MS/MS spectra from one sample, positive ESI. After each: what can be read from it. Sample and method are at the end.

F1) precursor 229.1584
143.0854 11 C11H11+ loss of C5H10O
145.1011 13 C11H13+ loss of C5H8O
156.0932 6 C12H12+•
157.1012 17 C12H13+ loss of C4H8O
159.0803 7 C11H11O+ loss of C5H10
159.1168 17 C12H15+ loss of C4H6O
169.1011 9 C13H13+ loss of C3H8O
170.1089 17 C13H14+•
171.1167 31 C13H15+ loss of C3H6O
173.0961 6 C12H13O+ loss of C4H8
183.1167 9 C14H15+ loss of C2H6O
185.1323 42 C14H17+ loss of C2H4O
186.1400 5 C14H18+•
187.1479 17 C14H19+ loss of C2H2O
196.1244 17 C15H16+•
201.1274 8 C14H17O+ loss of C2H4
211.1479 18 C16H19+ loss of H2O
229.1587 100 C16H21O+ precursor
Interpretation: Ion formula C16H21O+; adduct and structure open. Estimated probability 1.00. Eluted at 408 s.

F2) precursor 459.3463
81.0700 51 C6H9+
83.0856 34 C6H11+
95.0855 100 C7H11+
109.1011 65 C8H13+
119.0855 60 C9H11+
121.1010 44
123.1167 46
133.1010 35
145.1011 34 C11H13+
159.1168 51 C12H15+
171.1166 36 C13H15+
173.1323 35 C13H17+
177.1636 73 C13H21+
185.1325 43 C14H17+
187.1480 34 C14H19+
203.1431 32 C14H19O+
229.1587 64 C16H21O+
381.3150 100 C27H41O+ loss of C2H6O3
Interpretation: Ion formula C29H47O4+; adduct and structure open. Likely class: Prenol lipids. Estimated probability 1.00. Eluted at 408 s.

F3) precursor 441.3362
81.0700 19 C6H9+
83.0856 13 C6H11+
95.0854 38 C7H11+
109.0647 13 C7H9O+
109.1011 27 C8H13+
119.0854 10 C9H11+
121.1010 15
123.1167 15
133.1009 11
145.1012 11 C11H13+
151.1481 10 C11H19+
159.1169 10 C12H15+
161.0962 12 C11H13O+
177.1637 14 C13H21+
189.1634 13 C14H21+
229.1587 17 C16H21O+
381.3149 63 C27H41O+ loss of C2H4O2
441.3367 100 C29H45O3+ precursor
Interpretation: Ion formula C29H45O3+; adduct and structure open. Estimated probability 1.00. Eluted at 408 s.

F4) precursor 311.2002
81.0336 11 C5H5O+
93.0699 6 C7H9+
95.0491 7 C6H7O+
95.0854 6 C7H11+
105.0698 8 C8H9+
121.0647 33 C8H9O+
131.0854 5 C10H11+
133.1010 9
135.0803 100 C9H11O+
143.0854 8 C11H11+
145.1011 6 C11H13+
147.0802 5 C10H11O+
149.0959 8 C10H13O+
157.1012 6 C12H13+
161.0960 83 C11H13O+
175.1116 12 C12H15O+
293.1899 8 C21H25O+ loss of H2O
311.2005 46 C21H27O2+ precursor
Interpretation: Ion formula C21H27O2+; adduct and structure open. Estimated probability 1.00. Eluted at 409 s.

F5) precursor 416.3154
81.0336 14 C5H5O+
81.0700 11 C6H9+
93.0698 13 C7H9+
96.0443 19 C5H6NO+
107.0854 11 C8H11+
110.0600 16 C6H8NO+
135.0803 45 C9H11O+
150.0913 15 C9H12NO+
164.1070 12 C10H14NO+
166.1226 39 C10H16NO+
180.1382 11 C11H18NO+
206.1538 9 C13H20NO+
220.1696 38 C14H22NO+
236.2008 15 C15H26NO+
266.2112 24 C16H28NO2+
370.3103 12 C25H40NO+ loss of CH2O2
398.3051 100 C26H40NO2+ loss of H2O
416.3158 27 C26H42NO3+ precursor
Interpretation: Ion formula C26H42NO3+; adduct and structure open. Likely class: Prenol lipids. Estimated probability 1.00. Eluted at 409 s.

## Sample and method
Source given for the study: environmental samples
MS platform: Q Exactive
Study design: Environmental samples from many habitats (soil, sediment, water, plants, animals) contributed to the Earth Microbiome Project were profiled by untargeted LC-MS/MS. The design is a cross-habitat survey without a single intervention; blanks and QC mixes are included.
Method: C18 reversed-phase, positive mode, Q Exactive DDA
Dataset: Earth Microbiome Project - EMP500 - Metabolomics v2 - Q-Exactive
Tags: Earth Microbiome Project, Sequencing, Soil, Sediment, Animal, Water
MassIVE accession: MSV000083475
